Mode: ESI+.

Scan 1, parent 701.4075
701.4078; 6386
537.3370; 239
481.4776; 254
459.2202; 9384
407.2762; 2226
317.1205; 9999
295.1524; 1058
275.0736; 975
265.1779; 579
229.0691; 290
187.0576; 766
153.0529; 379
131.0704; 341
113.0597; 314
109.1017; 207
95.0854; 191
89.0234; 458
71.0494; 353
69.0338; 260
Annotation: No confident match or formula. Retention 408 s.

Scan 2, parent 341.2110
341.2112; 8979 C22H29O3+ precursor
323.2737; 546
323.2009; 548 C22H27O2+ (loss of H2O)
285.1483; 9999 C18H21O3+ (loss of C4H8)
273.1484; 1017 C17H21O3+ (loss of C5H8)
267.1378; 1753 C18H19O2+ (loss of C4H10O)
259.1331; 669 C16H19O3+ (loss of C6H10)
243.1016; 1527 C15H15O3+ (loss of C7H14)
229.0858; 2423 C14H13O3+
227.1064; 589 C15H15O2+
219.1016; 6396 C13H15O3+
217.0859; 995 C13H13O3+
203.0700; 1317 C12H11O3+
181.0494; 1409
177.0545; 581 C10H9O3+
175.1482; 547 C13H19+
175.1117; 662 C12H15O+
167.0705; 506 C9H11O3+
163.0388; 1759 C9H7O3+
161.1325; 542 C12H17+
159.1170; 515
149.1324; 1100 C11H17+
147.1166; 741 C11H15+
135.1167; 1960
135.0803; 559 C9H11O+
133.1011; 814
123.1167; 3510 C9H15+
121.1011; 1468
119.0855; 915 C9H11+
109.1011; 1987 C8H13+
107.0855; 1367 C8H11+
95.0855; 1501 C7H11+
93.0699; 895 C7H9+
81.0700; 1922 C6H9+
69.0702; 995 C5H9+
67.0546; 569 C5H7+
Annotation: Composition C22H29O3+; not identified further. Retention 406 s.

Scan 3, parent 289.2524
289.2523; 9999 C20H33O+ precursor
271.2419; 1937 C20H31+ (loss of H2O)
219.1746; 537 C15H23O+ (loss of C5H10)
215.1796; 612 C16H23+ (loss of C4H10O)
203.1795; 2147 C15H23+ (loss of C5H10O)
201.1633; 765 C15H21+ (loss of C5H12O)
189.1637; 4746 C14H21+
187.1481; 740 C14H19+
177.1635; 635 C13H21+
175.1481; 2158 C13H19+
173.1325; 923 C13H17+
163.1481; 3210 C12H19+
161.1324; 2494 C12H17+
159.1167; 1055
149.1324; 2472 C11H17+
147.1167; 2168 C11H15+
145.1012; 734
137.1323; 471 C10H17+
135.1168; 2232
133.1012; 1963
123.1168; 1280 C9H15+
121.1012; 2485
119.0855; 2156 C9H11+
109.1012; 3054 C8H13+
107.0855; 2837 C8H11+
105.0698; 1322 C8H9+
97.0647; 550 C6H9O+
95.0855; 5087 C7H11+
93.0699; 1734 C7H9+
85.0649; 3313 C5H9O+
83.0856; 773 C6H11+
81.0700; 2744 C6H9+
71.0495; 635 C4H7O+
69.0702; 1477 C5H9+
67.0545; 950 C5H7+
55.0547; 482 C4H7+
Annotation: Composition C20H33O+; not identified further. Retention 404 s.

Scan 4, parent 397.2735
397.2724; 4201 C26H37O3+ precursor
341.2110; 9999 C22H29O3+ (loss of C4H8)
329.2120; 1181 C21H29O3+ (loss of C5H8)
313.1797; 893 C20H25O3+ (loss of C6H12)
285.1484; 7655 C18H21O3+
275.1640; 1697 C17H23O3+
273.1485; 3086 C17H21O3+
267.2105; 1296 C20H27+
267.1385; 1083 C18H19O2+
229.0862; 1551 C14H13O3+
219.1015; 6493 C13H15O3+
217.0859; 3293 C13H13O3+
207.1016; 1059 C12H15O3+
201.1636; 1782 C15H21+
173.1326; 937 C13H17+
163.0388; 1146 C9H7O3+
161.1326; 1167 C12H17+
159.1168; 1446
151.0391; 1033 C8H7O3+
149.1326; 1423 C11H17+
147.1168; 1514 C11H15+
145.1012; 1178
135.1169; 1376
133.1009; 1754
123.1167; 1699 C9H15+
121.1011; 1861
119.0855; 1163 C9H11+
109.1012; 1725 C8H13+
107.0854; 2099 C8H11+
105.0699; 1462 C8H9+
105.0335; 2846 C7H5O+
95.0855; 2739 C7H11+
93.0699; 1889 C7H9+
83.0493; 900 C5H7O+
81.0700; 2428 C6H9+
69.0702; 1968 C5H9+
Annotation: Composition C26H37O3+; not identified further. Retention 407 s.

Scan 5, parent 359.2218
359.2207; 1163 C22H31O4+ precursor
341.2112; 1440 C22H29O3+ (loss of H2O)
285.1484; 3347 C18H21O3+ (loss of C4H10O)
273.1486; 1371 C17H21O3+ (loss of C5H10O)
267.1380; 1058
247.1324; 314
243.1015; 428 C15H15O3+
231.1021; 336
229.0857; 669 C14H13O3+
227.1066; 188
225.0915; 185
219.1016; 9999 C13H15O3+
217.0860; 2710 C13H13O3+
203.0699; 539 C12H11O3+
201.0909; 202
191.0701; 343
181.0495; 1554 C9H9O4+
177.0544; 406 C10H9O3+
175.0753; 242
175.0393; 338
163.0389; 2016 C9H7O3+
151.0391; 228
149.1323; 260
135.1167; 468
135.0440; 242
133.1009; 221
123.1168; 3515 C9H15+
123.0808; 197
121.1012; 294
109.1012; 428 C8H13+
107.0855; 416 C8H11+
95.0856; 601 C7H11+
93.0700; 189
81.0700; 900 C6H9+
69.0702; 593 C5H9+
57.0704; 284
Annotation: Composition C22H31O4+; not identified further. Retention 403 s.

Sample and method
Source given for the study: environmental samples
Instrument: Q Exactive
Method: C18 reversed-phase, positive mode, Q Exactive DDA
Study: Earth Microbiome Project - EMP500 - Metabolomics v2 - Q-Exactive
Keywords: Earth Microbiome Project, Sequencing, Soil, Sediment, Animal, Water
